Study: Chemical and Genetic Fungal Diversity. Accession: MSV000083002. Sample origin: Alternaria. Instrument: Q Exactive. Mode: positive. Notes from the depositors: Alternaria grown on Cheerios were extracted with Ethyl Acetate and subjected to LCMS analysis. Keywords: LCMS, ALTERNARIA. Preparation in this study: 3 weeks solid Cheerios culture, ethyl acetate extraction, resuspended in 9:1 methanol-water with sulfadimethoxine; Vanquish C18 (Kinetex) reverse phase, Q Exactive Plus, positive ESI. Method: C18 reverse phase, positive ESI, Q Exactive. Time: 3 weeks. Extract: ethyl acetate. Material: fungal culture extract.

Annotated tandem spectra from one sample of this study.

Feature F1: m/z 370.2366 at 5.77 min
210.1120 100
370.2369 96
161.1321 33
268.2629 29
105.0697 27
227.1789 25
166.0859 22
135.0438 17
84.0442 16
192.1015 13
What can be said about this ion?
Composition C23H32NO3+; not identified further. (p = 0.93).
Peaks:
- 84.0442 C4H6NO+
- 105.0697 C8H9+
- 135.0438 C8H7O2+
- 161.1321 C12H17+
- 166.0859 C9H12NO2+
- 192.1015 C11H14NO2+
- 210.1120 C11H16NO3+
- 227.1789 C17H23+
- 370.2369 C23H32NO3+ (precursor)

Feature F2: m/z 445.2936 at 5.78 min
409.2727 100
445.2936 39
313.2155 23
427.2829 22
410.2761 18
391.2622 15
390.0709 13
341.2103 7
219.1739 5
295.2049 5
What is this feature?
Composition C27H41O5+; not identified further. (p = 1.00).
Peaks:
- 219.1739 C15H23O+
- 295.2049 C21H27O+
- 313.2155 C21H29O2+
- 341.2103 C22H29O3+
- 391.2622 C27H35O2+ loss of 3 H2O
- 409.2727 C27H37O3+ loss of 2 H2O
- 427.2829 C27H39O4+ loss of H2O
- 445.2936 C27H41O5+ (precursor)

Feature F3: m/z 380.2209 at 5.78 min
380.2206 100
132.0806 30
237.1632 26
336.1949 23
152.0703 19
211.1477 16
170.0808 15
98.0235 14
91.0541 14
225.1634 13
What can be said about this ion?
Composition C24H30NO3+; not identified further. (p = 0.97).
Peaks:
- 91.0541 C7H7+
- 98.0235 C4H4NO2+
- 132.0806 C9H10N+
- 152.0703 C8H10NO2+
- 170.0808 C8H12NO3+
- 211.1477 C16H19+
- 225.1634 C17H21+
- 237.1632 C18H21+
- 336.1949 C22H26NO2+ loss of C2H4O
- 380.2206 C24H30NO3+ (precursor)

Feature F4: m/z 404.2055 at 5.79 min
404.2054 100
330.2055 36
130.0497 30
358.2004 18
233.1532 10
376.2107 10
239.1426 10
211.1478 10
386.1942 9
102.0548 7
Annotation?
Likely formula C22H29NO6 ([M+H]+, ion C22H30NO6+). (p = 0.79).
Peaks:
- 102.0548 C4H8NO2+
- 130.0497 C5H8NO3+
- 211.1478 C16H19+
- 233.1532 C15H21O2+
- 239.1426 C17H19O+
- 330.2055 C20H28NO3+ loss of C2H2O3
- 358.2004 C21H28NO4+ loss of CH2O2
- 376.2107 C21H30NO5+ loss of CO
- 386.1942 C22H28NO5+ loss of H2O
- 404.2054 C22H30NO6+ (precursor)

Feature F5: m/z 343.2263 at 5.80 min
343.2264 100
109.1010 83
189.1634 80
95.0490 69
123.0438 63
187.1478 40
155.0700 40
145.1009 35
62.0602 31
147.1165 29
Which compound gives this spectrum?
Composition C22H31O3+; not identified further. (p = 1.00).
Peaks:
- 95.0490 C6H7O+
- 109.1010 C8H13+
- 123.0438 C7H7O2+
- 145.1009 C11H13+
- 147.1165 C11H15+
- 155.0700 C8H11O3+
- 187.1478 C14H19+
- 189.1634 C14H21+
- 343.2264 C22H31O3+ (precursor)

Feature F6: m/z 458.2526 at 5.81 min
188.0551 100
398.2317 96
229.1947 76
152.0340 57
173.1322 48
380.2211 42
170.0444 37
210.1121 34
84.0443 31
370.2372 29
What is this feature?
Likely formula C26H35NO6 ([M+H]+, ion C26H36NO6+). (p = 0.93).
Peaks:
- 84.0443 C4H6NO+
- 152.0340 C7H6NO3+
- 170.0444 C7H8NO4+
- 173.1322 C13H17+
- 188.0551 C7H10NO5+
- 210.1121 C11H16NO3+
- 229.1947 C17H25+
- 370.2372 C23H32NO3+ loss of C3H4O3
- 380.2211 C24H30NO3+ loss of C2H6O3
- 398.2317 C24H32NO4+ loss of C2H4O2

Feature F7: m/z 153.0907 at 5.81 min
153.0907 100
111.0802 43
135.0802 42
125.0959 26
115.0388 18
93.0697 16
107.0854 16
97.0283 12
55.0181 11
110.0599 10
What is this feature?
Composition C9H13O2+; not identified further. (p = 1.00).
Peaks:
- 55.0181 C3H3O+ loss of C6H10O
- 93.0697 C7H9+ loss of C2H4O2
- 97.0283 C5H5O2+ loss of C4H8
- 107.0854 C8H11+ loss of CH2O2
- 111.0802 C7H11O+ loss of C2H2O
- 125.0959 C8H13O+ loss of CO
- 135.0802 C9H11O+ loss of H2O
- 153.0907 C9H13O2+ (precursor)

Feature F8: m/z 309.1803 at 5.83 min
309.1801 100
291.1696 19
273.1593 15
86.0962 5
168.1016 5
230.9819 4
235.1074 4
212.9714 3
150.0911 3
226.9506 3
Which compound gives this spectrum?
Ion formula probably C16H25N2O4+. (p = 0.79).
Peaks:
- 86.0962 C5H12N+
- 150.0911 C9H12NO+
- 168.1016 C9H14NO2+
- 235.1074 C12H15N2O3+ loss of C4H10O
- 273.1593 C16H21N2O2+ loss of 2 H2O
- 291.1696 C16H23N2O3+ loss of H2O
- 309.1801 C16H25N2O4+ (precursor)
